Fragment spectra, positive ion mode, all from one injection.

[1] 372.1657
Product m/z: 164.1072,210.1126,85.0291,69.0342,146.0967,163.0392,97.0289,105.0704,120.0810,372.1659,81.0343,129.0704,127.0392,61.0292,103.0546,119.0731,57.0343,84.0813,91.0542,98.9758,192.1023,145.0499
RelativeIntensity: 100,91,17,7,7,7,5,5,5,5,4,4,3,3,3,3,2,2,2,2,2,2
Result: Ion C17H26NO8+, likely [M+H]+ of C17H25NO8; structure open. Class: Carboxylic acids and derivatives. CE 27.5.
Peak assignments: 372.1659: C17H26NO8+ (precursor); 210.1126: C11H16NO3+; 164.1072: C10H14NO+; 163.0392: C9H7O3+; 146.0967: C10H12N+; 120.0810: C8H10N+; 105.0704: C8H9+; 97.0289: C5H5O2+; 85.0291: C4H5O2+; 69.0342: C4H5O+
Candidates for C17H25NO8 [M+H]+, with the chance of each: O=C(O)C(Cc1ccccc1)NCCOC1OC(CO)C(O)C(O)C1O (in silico), p=0.21; none of these, p=0.79

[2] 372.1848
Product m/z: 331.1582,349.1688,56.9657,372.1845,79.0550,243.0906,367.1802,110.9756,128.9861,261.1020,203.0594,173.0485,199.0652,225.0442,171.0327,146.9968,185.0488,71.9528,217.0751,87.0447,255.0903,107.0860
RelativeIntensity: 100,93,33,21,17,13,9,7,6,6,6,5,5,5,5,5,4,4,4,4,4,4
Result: Not annotated. CE 27.5.

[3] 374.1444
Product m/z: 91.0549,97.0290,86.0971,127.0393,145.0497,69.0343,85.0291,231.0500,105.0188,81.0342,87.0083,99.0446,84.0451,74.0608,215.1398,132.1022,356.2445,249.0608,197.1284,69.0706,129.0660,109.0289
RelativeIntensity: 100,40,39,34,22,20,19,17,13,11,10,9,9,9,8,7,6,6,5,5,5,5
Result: Composition C16H24NO9+; not identified further. Class: Organooxygen compounds. CE 27.5.
Peak assignments: 249.0608: C9H13O8+; 231.0500: C9H11O7+; 145.0497: C6H9O4+; 127.0393: C6H7O3+; 109.0289: C6H5O2+; 105.0188: C3H5O4+; 99.0446: C5H7O2+; 97.0290: C5H5O2+; 91.0549: C7H7+; 87.0083: C3H3O3+; 85.0291: C4H5O2+; 81.0342: C5H5O+; 69.0706: C5H9+; 69.0343: C4H5O+

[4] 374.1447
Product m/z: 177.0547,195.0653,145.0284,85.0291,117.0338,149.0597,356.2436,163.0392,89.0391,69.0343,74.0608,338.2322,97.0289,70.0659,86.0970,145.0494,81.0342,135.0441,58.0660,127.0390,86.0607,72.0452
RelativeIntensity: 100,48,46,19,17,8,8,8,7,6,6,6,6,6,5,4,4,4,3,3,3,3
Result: Composition C16H24NO9+; not identified further. Class: Organooxygen compounds. CE 27.5.
Peak assignments: 195.0653: C10H11O4+; 177.0547: C10H9O3+; 163.0392: C9H7O3+; 149.0597: C9H9O2+; 145.0494: C6H9O4+; 145.0284: C9H5O2+; 117.0338: C8H5O+; 97.0289: C5H5O2+; 89.0391: C7H5+; 85.0291: C4H5O2+; 69.0343: C4H5O+

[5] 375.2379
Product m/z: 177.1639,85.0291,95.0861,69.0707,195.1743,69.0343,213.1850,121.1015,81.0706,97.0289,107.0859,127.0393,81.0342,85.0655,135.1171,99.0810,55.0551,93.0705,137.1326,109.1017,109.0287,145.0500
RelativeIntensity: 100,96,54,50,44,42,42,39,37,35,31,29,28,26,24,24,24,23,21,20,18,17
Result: Composition C19H35O7+; not identified further. CE 27.5.
Peak assignments: 213.1850: C13H25O2+; 195.1743: C13H23O+; 177.1639: C13H21+; 145.0500: C6H9O4+; 137.1326: C10H17+; 135.1171: C10H15+; 127.0393: C6H7O3+; 121.1015: C9H13+; 109.1017: C8H13+; 109.0287: C6H5O2+; 107.0859: C8H11+; 99.0810: C6H11O+; 97.0289: C5H5O2+; 95.0861: C7H11+; 93.0705: C7H9+; 85.0655: C5H9O+; 85.0291: C4H5O2+; 81.0706: C6H9+; 81.0342: C5H5O+; 69.0707: C5H9+; 69.0343: C4H5O+; 55.0551: C4H7+

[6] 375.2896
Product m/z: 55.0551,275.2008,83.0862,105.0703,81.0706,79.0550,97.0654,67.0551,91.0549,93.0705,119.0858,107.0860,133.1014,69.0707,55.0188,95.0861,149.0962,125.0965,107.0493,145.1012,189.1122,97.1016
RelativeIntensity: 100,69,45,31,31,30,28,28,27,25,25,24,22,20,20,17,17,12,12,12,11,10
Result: Composition C24H39O3+; not identified further. CE 27.5.
Peak assignments: 275.2008: C18H27O2+; 149.0962: C10H13O+; 145.1012: C11H13+; 133.1014: C10H13+; 125.0965: C8H13O+; 119.0858: C9H11+; 107.0860: C8H11+; 107.0493: C7H7O+; 105.0703: C8H9+; 97.1016: C7H13+; 97.0654: C6H9O+; 95.0861: C7H11+; 93.0705: C7H9+; 91.0549: C7H7+; 83.0862: C6H11+; 81.0706: C6H9+; 79.0550: C6H7+; 69.0707: C5H9+; 67.0551: C5H7+; 55.0551: C4H7+; 55.0188: C3H3O+

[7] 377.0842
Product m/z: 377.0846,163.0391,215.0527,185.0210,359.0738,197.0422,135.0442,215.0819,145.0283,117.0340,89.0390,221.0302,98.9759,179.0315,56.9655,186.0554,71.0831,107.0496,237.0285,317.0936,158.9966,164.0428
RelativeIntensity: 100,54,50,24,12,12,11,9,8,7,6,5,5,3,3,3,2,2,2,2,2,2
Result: Formula C16H18O9, ion [M+Na]+. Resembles Chlorogenic Acid (O=C(C=Cc1ccc(O)c(O)c1)OC1CC(O)(C(=O)O)CC(O)C1O) but not peak for peak; possibly an isomer. Belongs to Organic oxygen compounds / Organooxygen compounds. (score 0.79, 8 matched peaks). CE 27.5.
Peak assignments: 377.0846: C16H18NaO9+ (precursor); 215.0527: C7H12NaO6+; 197.0422: C7H10NaO5+; 185.0210: C9H6NaO3+; 179.0315: C7H8NaO4+; 163.0391: C9H7O3+; 145.0283: C9H5O2+; 135.0442: C8H7O2+; 117.0340: C8H5O+

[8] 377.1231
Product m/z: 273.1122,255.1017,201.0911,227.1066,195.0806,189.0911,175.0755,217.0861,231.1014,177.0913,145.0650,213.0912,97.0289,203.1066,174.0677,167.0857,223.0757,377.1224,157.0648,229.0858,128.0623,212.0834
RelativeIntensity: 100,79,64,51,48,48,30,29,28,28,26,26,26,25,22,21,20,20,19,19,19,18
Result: Tentative composition C19H21O8+. CE 27.5.
Peak assignments: 377.1224: C19H21O8+ (precursor); 273.1122: C16H17O4+; 255.1017: C16H15O3+; 231.1014: C14H15O3+; 229.0858: C14H13O3+; 227.1066: C15H15O2+; 223.0757: C15H11O2+; 217.0861: C13H13O3+; 213.0912: C14H13O2+; 212.0834: C14H12O2+•; 203.1066: C13H15O2+; 201.0911: C13H13O2+; 195.0806: C14H11O+; 189.0911: C12H13O2+; 177.0913: C11H13O2+; 175.0755: C11H11O2+; 174.0677: C11H10O2+•; 167.0857: C13H11+; 157.0648: C11H9O+; 145.0650: C10H9O+; 128.0623: C10H8+•; 97.0289: C5H5O2+

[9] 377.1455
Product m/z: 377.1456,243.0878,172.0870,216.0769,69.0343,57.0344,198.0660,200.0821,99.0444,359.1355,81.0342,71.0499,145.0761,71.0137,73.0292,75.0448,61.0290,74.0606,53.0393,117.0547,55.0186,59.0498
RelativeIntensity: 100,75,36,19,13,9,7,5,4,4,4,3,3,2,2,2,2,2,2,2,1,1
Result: Level 2: Riboflavin | C17H20N4O6 | [M+H]+ | Cc1cc2nc3c(=O)[nH]c(=O)nc-3n(CC(O)C(O)C(O)CO)c2cc1C. Class: Organoheterocyclic compounds > Pteridines and derivatives. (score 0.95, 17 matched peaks). CE 27.5.
Peak assignments: 377.1456: C17H21N4O6+ (precursor); 359.1355: C17H19N4O5+ (H2O lost); 243.0878: C12H11N4O2+ from *n1c2nc(=O)[nH]c(=O)c-2nc2cc(C)c(C)cc21; 216.0769: C11H10N3O2+; 200.0821: C11H10N3O+; 198.0660: C11H8N3O+; 172.0870: C10H10N3+; 117.0547: C5H9O3+; 99.0444: C5H7O2+; 81.0342: C5H5O+; 75.0448: C3H7O2+; 73.0292: C3H5O2+; 71.0499: C4H7O+; 71.0137: C3H3O2+; 69.0343: C4H5O+; 61.0290: C2H5O2+; 59.0498: C3H7O+; 57.0344: C3H5O+; 55.0186: C3H3O+; 53.0393: C4H5+

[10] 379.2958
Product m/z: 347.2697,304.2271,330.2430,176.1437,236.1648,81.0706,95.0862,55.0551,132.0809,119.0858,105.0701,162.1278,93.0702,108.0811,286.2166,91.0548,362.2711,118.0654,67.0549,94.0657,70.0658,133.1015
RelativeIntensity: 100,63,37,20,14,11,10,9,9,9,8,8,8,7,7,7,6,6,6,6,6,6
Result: Ion C22H39N2O3+, likely [M+H]+ of C22H38N2O3; structure open. CE 27.5.
Peak assignments: 347.2697: C21H35N2O2+ (CH4O lost); 330.2430: C21H32NO2+ (CH7NO lost); 304.2271: C19H30NO2+ (C3H9NO lost); 286.2166: C19H28NO+ (C3H11NO2 lost); 236.1648: C14H22NO2+; 176.1437: C12H18N+; 162.1278: C11H16N+; 133.1015: C10H13+; 132.0809: C9H10N+; 119.0858: C9H11+; 118.0654: C8H8N+; 108.0811: C7H10N+; 105.0701: C8H9+; 95.0862: C7H11+; 94.0657: C6H8N+; 93.0702: C7H9+; 91.0548: C7H7+; 81.0706: C6H9+; 70.0658: C4H8N+; 67.0549: C5H7+; 55.0551: C4H7+

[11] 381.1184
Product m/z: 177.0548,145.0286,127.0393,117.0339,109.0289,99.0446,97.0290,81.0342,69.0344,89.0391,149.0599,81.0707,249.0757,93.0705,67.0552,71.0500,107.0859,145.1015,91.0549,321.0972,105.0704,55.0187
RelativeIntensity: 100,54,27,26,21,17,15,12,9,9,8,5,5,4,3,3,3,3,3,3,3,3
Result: Composition C18H21O9+; not identified further. Class: Cinnamic acids and derivatives. CE 27.5.
Peak assignments: 249.0757: C13H13O5+; 177.0548: C10H9O3+; 149.0599: C9H9O2+; 145.0286: C9H5O2+; 127.0393: C6H7O3+; 117.0339: C8H5O+; 109.0289: C6H5O2+; 99.0446: C5H7O2+; 97.0290: C5H5O2+; 93.0705: C7H9+; 89.0391: C7H5+; 81.0707: C6H9+; 81.0342: C5H5O+; 69.0344: C4H5O+

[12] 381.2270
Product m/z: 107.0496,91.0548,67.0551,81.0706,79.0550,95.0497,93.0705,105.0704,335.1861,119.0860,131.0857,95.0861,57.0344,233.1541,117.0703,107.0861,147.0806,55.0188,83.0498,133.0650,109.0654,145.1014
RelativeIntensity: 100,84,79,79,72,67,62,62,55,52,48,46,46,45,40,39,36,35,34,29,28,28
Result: Composition C21H33O6+; not identified further. CE 27.5.
Peak assignments: 335.1861: C19H27O5+ (C2H6O lost); 233.1541: C15H21O2+; 147.0806: C10H11O+; 145.1014: C11H13+; 133.0650: C9H9O+; 131.0857: C10H11+; 119.0860: C9H11+; 117.0703: C9H9+; 109.0654: C7H9O+; 107.0861: C8H11+; 107.0496: C7H7O+; 105.0704: C8H9+; 95.0861: C7H11+; 95.0497: C6H7O+; 93.0705: C7H9+; 91.0548: C7H7+; 83.0498: C5H7O+; 81.0706: C6H9+; 79.0550: C6H7+; 67.0551: C5H7+; 57.0344: C3H5O+; 55.0188: C3H3O+

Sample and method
Organism listed for the study: Phyllostachys edulis
MS platform: Q Exactive
Title: Reference metabolome of Phyllostachys edulis, several tissues, redundant spectra removed
